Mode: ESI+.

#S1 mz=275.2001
81.0700 ... 1047 C6H9+, 91.0542 ... 1955 C7H7+, 93.0698 ... 1252 C7H9+, 95.0854 ... 1076 C7H11+, 105.0698 ... 3156 C8H9+,
119.0855 ... 3042 C9H11+, 131.0854 ... 1005 C10H11+, 133.1011 ... 3466 C10H13+, 145.1012 ... 1210 C11H13+, 147.1167 ... 2505 C11H15+,
159.1168 ... 1395 C12H15+, 219.1743 ... 2010 C15H23O+, 257.1896 ... 1006 C18H25O+, 275.2001 ... 9999 C18H27O2+ (precursor)
What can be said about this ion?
Ion formula C18H27O2+; adduct and structure open. Class: Fatty Acyls. Estimated probability 1.00. Retention 6.2 min.

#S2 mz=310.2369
55.0547 ... 4113 C4H7+, 67.0546 ... 6729 C5H7+, 69.0702 ... 4309 C5H9+, 79.0543 ... 3383 C6H7+, 81.0700 ... 8073 C6H9+,
83.0857 ... 4334 C6H11+, 93.0699 ... 4638 C7H9+, 95.0855 ... 4435 C7H11+, 150.1278 ... 9999 C10H16N+, 176.1434 ... 3714 C12H18N+,
193.1222 ... 6260 C12H17O2+, 204.1384 ... 3405, 222.1488 ... 5426 C13H20NO2+, 292.2267 ... 9159 C18H30NO2+
Identity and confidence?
Ion formula C18H32NO3+; adduct and structure open. Estimated probability 0.99. Retention 6.2 min.

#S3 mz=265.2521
67.0546 ... 5175 C5H7+, 69.0702 ... 8744 C5H9+, 81.0700 ... 8105 C6H9+, 83.0856 ... 7284 C6H11+, 93.0698 ... 3620 C7H9+,
95.0855 ... 9999 C7H11+, 97.1012 ... 5981 C7H13+, 107.0855 ... 3767 C8H11+, 109.1012 ... 5458 C8H13+, 121.1012 ... 8832 C9H13+,
135.1168 ... 8158 C10H15+, 149.1325 ... 4111 C11H17+, 247.2419 ... 5834 C18H31+, 265.2520 ... 9652 C18H33O+ (precursor)
Identity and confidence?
Ion formula C18H33O+; adduct and structure open. Class: Fatty Acyls. Estimated probability 1.00. Retention 6.3 min.

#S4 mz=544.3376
69.0702 ... 857 C5H9+, 81.0700 ... 635 C6H9+, 83.0856 ... 845 C6H11+, 86.0965 ... 3733 C5H12N+, 95.0855 ... 669 C7H11+,
97.1012 ... 665 C7H13+, 104.1070 ... 604 C5H14NO+, 109.1012 ... 435 C8H13+, 121.1011 ... 500 C9H13+, 135.1167 ... 429 C10H15+,
146.9817 ... 9999 C2H5NaO4P+, 339.2896 ... 2851 C21H39O3+, 485.2638 ... 3591 C23H43NaO7P+, 544.3373 ... 1063 C26H52NNaO7P+ (precursor)
What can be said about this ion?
Lipid LPC 18:1 (C26H52NO7P, [M+Na]+); chains and positions are not fixed. Estimated probability 0.91. Retention 6.3 min.

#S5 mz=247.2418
67.0546 ... 2364 C5H7+, 79.0543 ... 3095 C6H7+, 81.0700 ... 4113 C6H9+, 91.0541 ... 833 C7H7+, 93.0699 ... 3149 C7H9+,
95.0854 ... 4331 C7H11+, 107.0854 ... 4472 C8H11+, 109.1010 ... 2462 C8H13+, 121.1010 ... 9999 C9H13+, 124.0869 ... 3025,
135.1168 ... 7948 C10H15+, 149.1327 ... 3405 C11H17+, 230.1385 ... 2807, 247.2418 ... 9398 C18H31+ (precursor)
Best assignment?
Ion formula C18H31+; adduct and structure open. Estimated probability 1.00. Retention 6.3 min.

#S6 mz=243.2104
81.0700 ... 790 C6H9+, 95.0855 ... 721 C7H11+, 105.0698 ... 655 C8H9+, 119.0855 ... 857 C9H11+, 121.1012 ... 731 C9H13+,
131.0855 ... 2395 C10H11+, 133.1010 ... 859 C10H13+, 145.1012 ... 1874 C11H13+, 147.1166 ... 831 C11H15+, 159.1169 ... 1853 C12H15+,
161.1325 ... 1172 C12H17+, 173.1324 ... 2282 C13H17+, 187.1480 ... 1539 C14H19+, 243.2105 ... 9999 C18H27+ (precursor)
What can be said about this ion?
Ion formula C18H27+; adduct and structure open. Estimated probability 1.00. Retention 6.3 min.

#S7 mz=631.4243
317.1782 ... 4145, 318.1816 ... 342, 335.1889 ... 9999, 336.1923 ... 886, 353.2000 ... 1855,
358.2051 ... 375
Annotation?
No confident match or formula. Retention 6.3 min.

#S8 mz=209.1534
67.0546 ... 7553 C5H7+, 79.0544 ... 1144 C6H7+, 81.0700 ... 9999 C6H9+, 93.0699 ... 2247 C7H9+, 95.0855 ... 9545 C7H11+,
107.0855 ... 2763 C8H11+, 109.1012 ... 1672 C8H13+, 121.1011 ... 728 C9H13+, 131.0855 ... 2079 C10H11+, 147.1168 ... 867 C11H15+,
149.1325 ... 2993 C11H17+, 173.1325 ... 2497 C13H17+, 191.1431 ... 1113 C13H19O+, 209.1534 ... 1628 C13H21O2+ (precursor)
Annotation?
Ion formula C13H21O2+; adduct and structure open. Estimated probability 1.00. Retention 6.3 min.

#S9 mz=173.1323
67.0545 ... 478 C5H7+, 81.0699 ... 439 C6H9+, 90.9034 ... 428, 91.0541 ... 819 C7H7+, 93.0697 ... 365 C7H9+,
105.0699 ... 721 C8H9+, 109.1011 ... 377 C8H13+, 117.0697 ... 1001 C9H9+, 119.0856 ... 468 C9H11+, 131.0855 ... 7109 C10H11+,
131.9299 ... 561, 145.1011 ... 1500 C11H13+, 149.9403 ... 1190, 173.1324 ... 9999 C13H17+ (precursor)
Annotation?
Ion formula C13H17+; adduct and structure open. Estimated probability 0.99. Retention 6.3 min.

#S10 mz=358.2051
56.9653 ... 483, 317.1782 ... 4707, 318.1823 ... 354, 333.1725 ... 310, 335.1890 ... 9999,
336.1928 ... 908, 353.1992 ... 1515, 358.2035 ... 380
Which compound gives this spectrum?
No confident match or formula. Retention 6.3 min.

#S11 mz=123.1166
55.0547 ... 366, 56.9652 ... 2219, 67.0545 ... 6967 C5H7+, 70.0128 ... 947, 79.0180 ... 5595,
79.0543 ... 1165 C6H7+, 81.0700 ... 9999 C6H9+, 83.0603 ... 354, 88.0232 ... 2900, 95.0491 ... 472,
95.0854 ... 618 C7H11+, 100.0243 ... 561, 107.0602 ... 313, 123.1167 ... 1262 C9H15+ (precursor)
Identity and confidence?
Ion formula C9H15+; adduct and structure open. Estimated probability 1.00. Retention 6.4 min.

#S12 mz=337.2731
55.0547 ... 1886 C4H7+, 57.0339 ... 2086 C3H5O+, 67.0545 ... 3825 C5H7+, 69.0701 ... 4243 C5H9+, 79.0544 ... 1604 C6H7+,
81.0699 ... 7768 C6H9+, 83.0855 ... 3420 C6H11+, 93.0698 ... 2224 C7H9+, 95.0855 ... 7050 C7H11+, 107.0854 ... 987 C8H11+,
109.1012 ... 4321 C8H13+, 121.1012 ... 2236 C9H13+, 133.1011 ... 947 C10H13+, 337.2732 ... 9999 C21H37O3+ (precursor)
Annotation?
Ion formula C21H37O3+; adduct and structure open. Estimated probability 1.00. Retention 6.4 min.

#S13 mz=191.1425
79.0544 ... 1108 C6H7+, 81.0700 ... 759 C6H9+, 93.0699 ... 1644 C7H9+, 95.0854 ... 1778 C7H11+, 107.0489 ... 696 C7H7O+,
107.0856 ... 3037 C8H11+, 121.1012 ... 1780 C9H13+, 131.0855 ... 3955 C10H11+, 135.0810 ... 711 C9H11O+, 135.1167 ... 1545 C10H15+,
145.1017 ... 2287 C11H13+, 147.1169 ... 2851 C11H15+, 173.1323 ... 7812 C13H17+, 191.1431 ... 9999 C13H19O+ (precursor)
Which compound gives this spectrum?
Ion formula C13H19O+; adduct and structure open. Estimated probability 1.00. Retention 6.4 min.

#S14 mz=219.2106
67.0545 ... 3729 C5H7+, 81.0700 ... 6014 C6H9+, 93.0699 ... 6618 C7H9+, 95.0855 ... 4514 C7H11+, 107.0854 ... 6756 C8H11+,
109.1014 ... 3686 C8H13+, 121.1012 ... 8625 C9H13+, 135.1168 ... 9177 C10H15+, 149.1321 ... 4701 C11H17+, 163.1483 ... 3657 C12H19+,
167.0907 ... 3835, 176.0957 ... 4361, 201.1637 ... 5830, 219.2100 ... 9999 C16H27+ (precursor)
Best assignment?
Ion formula C16H27+; adduct and structure open. Estimated probability 1.00. Retention 6.4 min.

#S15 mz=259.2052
105.0698 ... 2912 C8H9+, 117.0698 ... 2744 C9H9+, 119.0855 ... 2614 C9H11+, 131.0855 ... 2978 C10H11+, 133.1010 ... 3689 C10H13+,
145.1011 ... 3891 C11H13+, 147.1167 ... 3017 C11H15+, 159.1169 ... 8354 C12H15+, 171.1168 ... 3249 C13H15+, 173.1324 ... 5390 C13H17+,
185.1324 ... 3496 C14H17+, 187.1481 ... 5248 C14H19+, 241.1950 ... 3781 C18H25+, 259.2054 ... 9999 C18H27O+ (precursor)
What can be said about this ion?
Ion formula C18H27O+; adduct and structure open. Estimated probability 1.00. Retention 6.4 min.

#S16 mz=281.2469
55.0546 ... 1898 C4H7+, 57.0703 ... 3520 C4H9+, 67.0544 ... 7143 C5H7+, 69.0702 ... 6054 C5H9+, 81.0700 ... 9096 C6H9+,
83.0856 ... 4877 C6H11+, 95.0856 ... 9999 C7H11+, 97.1011 ... 4736 C7H13+, 107.0852 ... 1797 C8H11+, 109.1011 ... 7616 C8H13+,
119.0856 ... 2790 C9H11+, 121.1011 ... 3347 C9H13+, 123.1164 ... 3347 C9H15+, 245.2261 ... 3991 C18H29+
Which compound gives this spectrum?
Ion formula C18H33O2+; adduct and structure open. Estimated probability 1.00. Retention 6.5 min.

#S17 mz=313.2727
55.0548 ... 1452 C4H7+, 57.0340 ... 1160 C3H5O+, 57.0703 ... 4187 C4H9+, 69.0701 ... 1805 C5H9+, 71.0859 ... 3413 C5H11+,
81.0700 ... 2663 C6H9+, 83.0857 ... 2605 C6H11+, 85.1014 ... 2108 C6H13+, 95.0857 ... 3215 C7H11+, 97.1011 ... 1096 C7H13+,
109.1011 ... 1832 C8H13+, 270.2421 ... 1289, 294.2428 ... 1910, 313.2738 ... 9999 C19H37O3+ (precursor)
Identity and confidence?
Ion formula C19H37O3+; adduct and structure open. Class: Glycerolipids. Estimated probability 1.00. Retention 6.5 min.

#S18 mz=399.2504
55.0547 ... 3254 C4H7+, 57.0704 ... 8090 C4H9+, 59.0496 ... 929 C3H7O+, 83.0856 ... 3696 C6H11+, 98.9841 ... 2141 H4O4P+,
101.0961 ... 4975 C6H13O+, 124.9995 ... 596 C2H6O4P+, 143.0103 ... 1908 C2H8O5P+, 199.0729 ... 9999 C6H16O5P+, 200.0766 ... 302,
299.1612 ... 2705 C12H28O6P+
What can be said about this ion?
Tri(butoxyethyl)phosphate, CCCCOCCOP(=O)(OCCOCCCC)OCCOCCCC; C18H39O7P, [M+H]+. No standard was run. Class: Organic phosphoric acids and derivatives. Estimated probability 0.97. Retention 6.6 min.
Possible structures for C18H39O7P [M+H]+ (probability): Tri(butoxyethyl)phosphate, CCCCOCCOP(=O)(OCCOCCCC)OCCOCCCC: 0.97; none of these: 0.03

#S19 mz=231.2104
67.0546 ... 1744 C5H7+, 81.0700 ... 2372 C6H9+, 91.0542 ... 2063 C7H7+, 93.0699 ... 3486 C7H9+, 95.0854 ... 2390 C7H11+,
105.0698 ... 2588 C8H9+, 119.0855 ... 2571 C9H11+, 133.1012 ... 3335 C10H13+, 135.1166 ... 1908 C10H15+, 147.1168 ... 3364 C11H15+,
149.1324 ... 2170 C11H17+, 161.1324 ... 2976 C12H17+, 175.1479 ... 1961 C13H19+, 231.2105 ... 9999 C17H27+ (precursor)
Annotation?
Ion formula C17H27+; adduct and structure open. Estimated probability 1.00. Retention 6.6 min.

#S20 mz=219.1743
57.0704 ... 2420 C4H9+, 105.0698 ... 1194 C8H9+, 107.0854 ... 516 C8H11+, 119.0856 ... 1295 C9H11+, 131.0856 ... 1182 C10H11+,
133.1012 ... 4790 C10H13+, 150.0619 ... 540, 163.1119 ... 927 C11H15O+, 173.1326 ... 2744 C13H17+, 175.1482 ... 2307 C13H19+,
176.0958 ... 617, 185.1010 ... 544, 201.1287 ... 716, 219.1744 ... 9999 C15H23O+ (precursor)
Identity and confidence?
Ion formula C15H23O+; adduct and structure open. Estimated probability 1.00. Retention 6.6 min.
Possible structures for C15H24O2 [M+H-H2O]+ (probability): 3,5-Di-tert-butyl-4-hydroxybenzyl alcohol, CC(C)(C)c1cc(CO)cc(C(C)(C)C)c1O: 0.12; 2,6-di-tert-butyl-4-methoxyphenol, COc1cc(C(C)(C)C)c(O)c(C(C)(C)C)c1: 0.03; none of these: 0.85

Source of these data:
Source given for the study: C57BL/6N
Instrument: Q Exactive
Study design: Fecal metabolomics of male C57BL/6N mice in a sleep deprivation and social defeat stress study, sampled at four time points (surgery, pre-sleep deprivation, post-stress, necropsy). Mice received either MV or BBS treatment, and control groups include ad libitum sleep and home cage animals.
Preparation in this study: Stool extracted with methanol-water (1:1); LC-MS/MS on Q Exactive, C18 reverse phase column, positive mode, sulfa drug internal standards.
This injection: latitude and longitude as deposited: 42.06 N, 87.67 W; extract: methanol-water (1:1); time: surgery; material: control food; method: C18 reverse phase, positive mode, Q Exactive
Title: ONR Primary - Stool
Repository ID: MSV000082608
